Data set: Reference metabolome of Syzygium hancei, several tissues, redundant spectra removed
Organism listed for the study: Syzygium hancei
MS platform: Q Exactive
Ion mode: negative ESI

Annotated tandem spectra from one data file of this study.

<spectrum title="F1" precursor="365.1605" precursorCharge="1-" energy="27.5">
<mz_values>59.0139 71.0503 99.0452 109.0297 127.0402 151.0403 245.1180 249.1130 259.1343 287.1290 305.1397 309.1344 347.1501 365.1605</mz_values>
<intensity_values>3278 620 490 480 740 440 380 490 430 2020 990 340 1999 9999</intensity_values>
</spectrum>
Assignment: Ion formula C19H25O7-; adduct and structure open. Confidence 1.00.
Peak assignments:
m/z 59.0139 C2H3O2-
m/z 71.0503 C4H7O-
m/z 99.0452 C5H7O2-
m/z 109.0297 C6H5O2-
m/z 127.0402 C6H7O3-
m/z 151.0403 C8H7O3-
m/z 245.1180 C15H17O3-
m/z 249.1130 C14H17O4-
m/z 259.1343 C16H19O3-
m/z 287.1290 C17H19O4- (loss of C2H6O3)
m/z 305.1397 C17H21O5- (loss of C2H4O2)
m/z 309.1344 C16H21O6- (loss of C3H4O)
m/z 347.1501 C19H23O6- (loss of H2O)
m/z 365.1605 precursor

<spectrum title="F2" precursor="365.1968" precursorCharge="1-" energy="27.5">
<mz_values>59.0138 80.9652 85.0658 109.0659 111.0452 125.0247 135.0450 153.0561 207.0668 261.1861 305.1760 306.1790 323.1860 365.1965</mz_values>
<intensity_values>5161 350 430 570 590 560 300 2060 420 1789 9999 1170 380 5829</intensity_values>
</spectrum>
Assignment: Ion formula C20H29O6-; adduct and structure open. Confidence 1.00.
Peak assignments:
m/z 59.0138 C2H3O2-
m/z 85.0658 C5H9O-
m/z 109.0659 C7H9O-
m/z 111.0452 C6H7O2-
m/z 125.0247 C6H5O3-
m/z 153.0561 C8H9O3-
m/z 207.0668 C11H11O4-
m/z 261.1861 C17H25O2-
m/z 305.1760 C18H25O4- (loss of C2H4O2)
m/z 365.1965 precursor

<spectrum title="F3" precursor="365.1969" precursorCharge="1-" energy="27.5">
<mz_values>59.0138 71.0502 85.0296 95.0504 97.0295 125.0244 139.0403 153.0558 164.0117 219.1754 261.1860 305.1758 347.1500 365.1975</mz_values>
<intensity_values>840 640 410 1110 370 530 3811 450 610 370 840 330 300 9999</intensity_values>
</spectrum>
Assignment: Ion formula C20H29O6-; adduct and structure open. Confidence 0.95.
Peak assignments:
m/z 59.0138 C2H3O2-
m/z 71.0502 C4H7O-
m/z 85.0296 C4H5O2-
m/z 95.0504 C6H7O-
m/z 97.0295 C5H5O2-
m/z 125.0244 C6H5O3-
m/z 139.0403 C7H7O3-
m/z 153.0558 C8H9O3-
m/z 219.1754 C15H23O-
m/z 261.1860 C17H25O2-
m/z 305.1758 C18H25O4- (loss of C2H4O2)
m/z 365.1975 precursor

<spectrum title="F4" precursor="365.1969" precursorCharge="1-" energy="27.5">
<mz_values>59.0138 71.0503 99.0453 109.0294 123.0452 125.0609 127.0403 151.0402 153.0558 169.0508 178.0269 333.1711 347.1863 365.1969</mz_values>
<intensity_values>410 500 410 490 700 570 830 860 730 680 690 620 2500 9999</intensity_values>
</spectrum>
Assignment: Ion formula C20H29O6-; adduct and structure open. Confidence 1.00.
Peak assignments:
m/z 59.0138 C2H3O2-
m/z 71.0503 C4H7O-
m/z 99.0453 C5H7O2-
m/z 109.0294 C6H5O2-
m/z 123.0452 C7H7O2-
m/z 125.0609 C7H9O2-
m/z 127.0403 C6H7O3-
m/z 151.0402 C8H7O3-
m/z 153.0558 C8H9O3-
m/z 169.0508 C8H9O4-
m/z 178.0269 C9H6O4-•
m/z 333.1711 C19H25O5- (loss of CH4O)
m/z 347.1863 C20H27O5- (loss of H2O)
m/z 365.1969 precursor

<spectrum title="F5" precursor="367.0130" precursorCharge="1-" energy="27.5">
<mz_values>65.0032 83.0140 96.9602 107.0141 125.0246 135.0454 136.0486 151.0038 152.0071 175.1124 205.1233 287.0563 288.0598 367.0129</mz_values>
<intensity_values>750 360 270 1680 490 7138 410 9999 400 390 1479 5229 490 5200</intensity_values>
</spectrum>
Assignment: Ion C15H11O9S-, likely [M-H]- of C15H12O9S; structure open. Likely class: Flavonoids. Confidence 0.99.
Candidates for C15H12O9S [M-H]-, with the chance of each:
0.06 O=C1CC(c2ccc(O)c(OS(=O)(=O)O)c2)Oc2cc(O)cc(O)c21 (in silico)
0.05 O=C1CC(c2ccc(OS(=O)(=O)O)c(O)c2)Oc2cc(O)cc(O)c21 (in silico)
0.89 other
Peak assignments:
m/z 65.0032 C4HO-
m/z 125.0246 C6H5O3-
m/z 135.0454 C8H7O2-
m/z 287.0563 C15H11O6- (loss of SO3)
m/z 367.0129 precursor
